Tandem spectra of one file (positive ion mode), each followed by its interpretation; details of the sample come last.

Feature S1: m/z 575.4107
575.411: I = 1.00 precursor / 215.125: I = 0.07 / 283.265: I = 0.05 C18H35O2+ / 541.351: I = 0.05 / 105.069: I = 0.04
Annotation: Likely formula C29H60O9 ([M+Na]+, ion C29H60NaO9+). Class: Organooxygen compounds. Another ion of the same compound would help confirm this. It comes off at 534 s.

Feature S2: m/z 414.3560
308.293: I = 1.00 C20H38NO+ / 309.297: I = 0.23 / 150.112: I = 0.10 C6H16NO3+ / 98.064: I = 0.04 / 310.298: I = 0.04
Annotation: Composition C24H48NO4+; not identified further. Class: Carboxylic acids and derivatives. It comes off at 554 s.

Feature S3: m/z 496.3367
184.072: I = 1.00 C5H15NO4P+ / 496.338: I = 0.16 precursor / 104.106: I = 0.15 C5H14NO+ / 164.986: I = 0.12 / 478.329: I = 0.11 C24H49NO6P+ (H2O lost) / 185.074: I = 0.11 / 313.270: I = 0.08 / 124.998: I = 0.07 C2H6O4P+ / 166.064: I = 0.06 / 333.166: I = 0.05
Annotation: Lipid: LPC 16:0 (C24H50NO7P, [M+H]+). It comes off at 473 s.

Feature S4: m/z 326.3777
326.378: I = 1.00 precursor / 186.221: I = 0.32 C12H28N+ / 187.223: I = 0.03 / 184.204: I = 0.02 C12H26N+
Annotation: [M]+ of C22H48N: Didecyl-dimethylammonium, CCCCCCCCCC[N+](C)(C)CCCCCCCCCC, or an isomer much like it. Class: Organonitrogen compounds. It comes off at 532 s.
Candidates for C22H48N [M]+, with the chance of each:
- 96% Didecyl-dimethylammonium, CCCCCCCCCC[N+](C)(C)CCCCCCCCCC
- 4% something else

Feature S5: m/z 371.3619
283.262: I = 1.00 C18H35O2+ (C4H12N2 lost) / 310.309: I = 0.49 C20H40NO+ (C2H7NO lost) / 284.266: I = 0.22 / 311.312: I = 0.12 / 354.336: I = 0.09 C22H44NO2+ (NH3 lost) / 371.362: I = 0.02 precursor
Annotation: Likely formula C22H46N2O2 ([M+H]+, ion C22H47N2O2+). It comes off at 501 s.
Candidates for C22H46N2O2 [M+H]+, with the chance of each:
- 30% N-[2-(2-hydroxyethylamino)ethyl]octadecanamide, CCCCCCCCCCCCCCCCCC(=O)NCCNCCO
- 3% N-(2-aminoethyl)-N-(2-hydroxyethyl)octadecanamide, CCCCCCCCCCCCCCCCCC(=O)N(CCN)CCO
- 67% something else

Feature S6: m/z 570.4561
133.086: I = 1.00 C6H13O3+ / 177.112: I = 0.70 C8H17O4+ / 553.424: I = 0.40 C29H61O9+ (NH3 lost) / 371.224: I = 0.35 C16H35O9+ / 221.134: I = 0.21 C17H17+ / 568.413: I = 0.18 / 183.208: I = 0.18 / 271.262: I = 0.14 C17H35O2+ / 570.448: I = 0.13 / 283.171: I = 0.12
Annotation: Likely formula C29H60O9 ([M+NH4]+, ion C29H64NO9+). Class: Organooxygen compounds. It comes off at 551 s.
Candidates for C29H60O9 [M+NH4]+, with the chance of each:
- 28% CCCCCCCCCCCCCOCCOCCOCCOCCOCCOCCOCCOCCO
- 10% CC(C)CCCCCCCCCCOCCOCCOCCOCCOCCOCCOCCOCCO
- 62% something else

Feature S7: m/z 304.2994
212.236: I = 1.00 C14H30N+ (C7H8 lost) / 304.298: I = 0.83 precursor / 91.055: I = 0.27 C7H7+ / 213.239: I = 0.17 / 92.058: I = 0.04
Annotation: [M]+ of C21H38N: Benzododecinium, CCCCCCCCCCCC[N+](C)(C)Cc1ccccc1, or an isomer much like it. Class: Benzene and substituted derivatives. It comes off at 464 s.
Candidates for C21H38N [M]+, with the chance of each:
- 97% Benzododecinium, CCCCCCCCCCCC[N+](C)(C)Cc1ccccc1
- 3% something else

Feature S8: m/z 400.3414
281.247: I = 1.00 C18H33O2+ / 282.250: I = 0.18 / 400.340: I = 0.09 precursor / 283.253: I = 0.03
Annotation: Likely formula C23H46NO4 ([M]+, ion C23H46NO4+). It comes off at 462 s.
Candidates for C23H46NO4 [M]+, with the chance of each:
- 25% CCCCCCC=CCCCCCCCC(=O)OCC[N+](C)(CCO)CCO
- 9% 2-[(3S)-3-acetyloxyhexadecanoyl]oxyethyl-trimethylazanium, CCCCCCCCCCCCCC(CC(=O)OCC[N+](C)(C)C)OC(C)=O
- 66% something else

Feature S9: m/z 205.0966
118.066: I = 1.00 C8H8N+ (piece *c1c[nH]c2ccccc12) / 146.060: I = 0.99 C9H8NO+ (C2H5NO lost) / 143.073: I = 0.53 / 144.080: I = 0.39 C10H10N+ (CH3NO2 lost) / 115.054: I = 0.30 C9H7+ (C2H6N2O2 lost) / 132.081: I = 0.29 C9H10N+ (piece *Cc1c[nH]c2ccccc12) / 142.065: I = 0.26 C10H8N+ (CH5NO2 lost) / 130.066: I = 0.26 C9H8N+ indolylmethyl (quinolinium) / 170.058: I = 0.21 / 188.069: I = 0.18 C11H10NO2+ (NH3 lost)
Annotation: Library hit: Tryptophan; C11H12N2O2; [M+H]+; NC(Cc1c[nH]c2ccccc12)C(=O)O. It comes off at 182 s.

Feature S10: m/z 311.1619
161.095: I = 1.00 C11H13O+ (piece *C(=O)c1ccc(C(C)(C)C)cc1) / 135.044: I = 0.49 C8H7O2+ methylenedioxybenzyl or methoxybenzoyl / 311.159: I = 0.11 / 162.098: I = 0.11 / 177.052: I = 0.08 / 136.046: I = 0.05 / 105.072: I = 0.03 / 146.072: I = 0.03 / 147.047: I = 0.03 / 107.048: I = 0.02 C7H7O+ (piece *c1ccc(OC)cc1)
Annotation: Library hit: Avobenzone; C20H22O3; [M+H]+; COc1ccc(C(=O)CC(=O)c2ccc(C(C)(C)C)cc2)cc1. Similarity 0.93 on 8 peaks. It comes off at 573 s.

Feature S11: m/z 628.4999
133.086: I = 1.00 C6H13O3+ / 177.112: I = 0.47 C8H17O4+ / 611.475: I = 0.22 C32H67O10+ (NH3 lost) / 197.225: I = 0.21 C14H29+ / 415.251: I = 0.20 C18H39O10+ / 628.498: I = 0.16 precursor / 221.138: I = 0.15 C10H21O5+ / 117.092: I = 0.14 C6H13O2+ / 134.087: I = 0.12 / 612.480: I = 0.11
Annotation: Likely formula C32H66O10 ([M+NH4]+, ion C32H70NO10+). Class: Organooxygen compounds. It comes off at 577 s.
Candidates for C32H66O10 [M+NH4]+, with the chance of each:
- 49% CCCCCCCCCCCCCCOCCOCCOCCOCCOCCOCCOCCOCCOCCO
- 51% something else

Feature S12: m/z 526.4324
133.086: I = 1.00 / 177.112: I = 0.61 / 327.201: I = 0.42 C14H31O8+ / 509.403: I = 0.19 C27H57O8+ (NH3 lost) / 221.136: I = 0.16 / 183.210: I = 0.15 C13H27+ / 134.091: I = 0.14 / 315.288: I = 0.13 / 524.384: I = 0.12 / 271.263: I = 0.12 C17H35O2+
Annotation: Likely formula C27H56O8 ([M+NH4]+, ion C27H60NO8+). It comes off at 555 s.
Candidates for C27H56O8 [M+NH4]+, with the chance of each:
- 23% CCCCCCCCCCCCCOCCOCCOCCOCCOCCOCCOCCO
- 15% CC(C)CCCCCCCCCCOCCOCCOCCOCCOCCOCCOCCO
- 62% something else

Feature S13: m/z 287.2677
226.215: I = 1.00 C14H28NO+ (C2H7NO lost) / 227.217: I = 0.16 / 270.242: I = 0.12 C16H32NO2+ (NH3 lost) / 271.243: I = 0.05
Annotation: Likely formula C16H34N2O2 ([M+H]+, ion C16H35N2O2+). It comes off at 371 s.
Candidates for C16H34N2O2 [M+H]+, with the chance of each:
- 47% N-[2-(2-hydroxyethylamino)ethyl]dodecanamide, CCCCCCCCCCCC(=O)NCCNCCO
- 5% N-(2-aminoethyl)-N-(2-hydroxyethyl)dodecanamide, CCCCCCCCCCCC(=O)N(CCN)CCO
- 48% something else

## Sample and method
Source given for the study: Homo sapiens
Acquired on: maXis
Preparation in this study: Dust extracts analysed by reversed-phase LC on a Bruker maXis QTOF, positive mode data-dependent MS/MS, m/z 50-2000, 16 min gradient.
Material: child mattress dust
Health: asthma
Data set: Mattress Dust
